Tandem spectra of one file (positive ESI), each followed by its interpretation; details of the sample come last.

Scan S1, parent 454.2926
{"mass": [398.3273, 380.3173, 314.2781, 313.2735, 285.2443, 282.2799, 257.2478, 158.0821, 155.0094, 116.0720, 112.0782, 109.1010, 85.1020], "abundance": [122, 75, 286, 1000, 59, 193, 50, 53, 97, 66, 53, 61, 43], "ann": ["", "", "", "C19H37O3+", "", "C18H36NO+", "C16H33O2+", "C7H12NO3+", "", "", "", "C8H13+", "C6H13+"]}
Call: [M+H]+ of LPE 16:0, C21H44NO7P (rule-based lipid annotation). tR 6.6 min.

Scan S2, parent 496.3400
{"mass": [496.3397, 478.3289, 313.2751, 185.0761, 184.0732, 124.9997, 104.1074, 86.0970], "abundance": [141, 42, 48, 55, 1000, 73, 250, 53], "ann": ["C24H51NO7P+ precursor", "C24H49NO6P+", "", "", "C5H15NO4P+", "C2H6O4P+", "C5H14NO+", "C5H12N+"]}
Call: LPC 16:0, C24H50NO7P, [M+H]+; lysophosphatidylcholine by its class-specific fragments. tR 6.7 min.

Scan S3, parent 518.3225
{"mass": [518.3217, 461.2526, 460.2517, 459.2481, 415.2249, 314.2791, 313.2740, 146.9819, 104.1076, 86.0976], "abundance": [150, 39, 245, 1000, 31, 44, 140, 198, 278, 39], "ann": ["C24H50NNaO7P+ precursor", "", "", "C21H41NaO7P+", "", "", "C19H37O3+", "C2H5NaO4P+", "C5H14NO+", ""]}
Call: Level 3: C24H50NO7P | [M+Na]+ | LPC 16:0 or isomer. tR 6.7 min.

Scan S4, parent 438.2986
{"mass": [438.2976, 420.2876, 364.2613, 285.2991, 284.2953, 267.2881, 266.2846, 155.0100], "abundance": [79, 54, 59, 52, 252, 249, 1000, 74], "ann": ["C21H45NO6P+ precursor", "C21H43NO5P+", "C18H39NO4P+", "", "C18H38NO+", "", "C18H36N+", "C3H8O5P+"]}
Call: C21H44NO6P, seen as [M+H]+: LPE O-16:1. (ether lysophosphatidylethanolamine). tR 6.8 min.

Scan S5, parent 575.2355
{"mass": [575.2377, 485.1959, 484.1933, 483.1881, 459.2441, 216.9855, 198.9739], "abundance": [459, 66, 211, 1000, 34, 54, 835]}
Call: No annotation. tR 6.9 min.

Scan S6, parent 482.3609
{"mass": [482.3605, 480.3405, 311.2595, 240.1002, 185.0750, 184.0732, 181.0265, 166.0622, 124.9997, 105.1105, 104.1071, 86.0967], "abundance": [471, 107, 49, 35, 38, 878, 66, 63, 354, 79, 1000, 147], "ann": ["C24H53NO6P+ precursor", "", "", "", "", "C5H15NO4P+", "", "C5H13NO3P+", "C2H6O4P+", "", "C5H14NO+", "C5H12N+"]}
Call: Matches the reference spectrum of LPC O-16:0: C24H52NO6P, ion [M+H]+. The spectrum gives chain length, not branching or attachment site. tR 6.9 min.

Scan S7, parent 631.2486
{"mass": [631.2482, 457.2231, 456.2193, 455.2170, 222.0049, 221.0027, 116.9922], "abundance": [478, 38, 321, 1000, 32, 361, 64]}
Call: Unassigned. tR 7.0 min.

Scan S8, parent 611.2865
{"mass": [611.2867, 569.3044, 568.3004, 567.2971, 566.2859, 565.2816, 552.2704, 551.2659, 540.2625, 539.2609, 538.2573, 537.2502, 523.2356, 495.2713, 494.2680, 479.2458, 466.2338, 465.2297, 451.2132, 433.2354, 422.2447, 421.2394], "abundance": [1000, 27, 124, 334, 39, 78, 23, 46, 21, 111, 294, 47, 14, 21, 54, 25, 51, 79, 22, 14, 17, 33], "ann": ["C35H39N4O6+ precursor", "", "", "C34H39N4O4+", "", "C34H37N4O4+", "", "C33H35N4O4+", "", "", "", "C32H33N4O4+", "", "", "C33H36NO3+", "", "C26H32N3O5+", "", "", "", "C25H32N3O3+", "C28H29N4+"]}
Call: C35H39N4O6+; most likely C35H38N4O6 as [M+H]+. No structure assigned. Class: Tetrapyrroles and derivatives. tR 7.1 min.

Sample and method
Sample origin: Kyphosus cinerascens
Instrument: maXis
Preparation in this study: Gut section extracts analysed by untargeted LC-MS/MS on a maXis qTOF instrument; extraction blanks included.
Study design: Untargeted metabolomics of gut sections from Kyphosus fish fed monodiets of seaweeds (Sargassum, Gracilaria or a mixture) in captivity, compared with wild-caught fish. The design compares diets and gut sections.
Treatment: wild diet
Setting: wild-caught
Material: gut (foregut or midgut)
Project: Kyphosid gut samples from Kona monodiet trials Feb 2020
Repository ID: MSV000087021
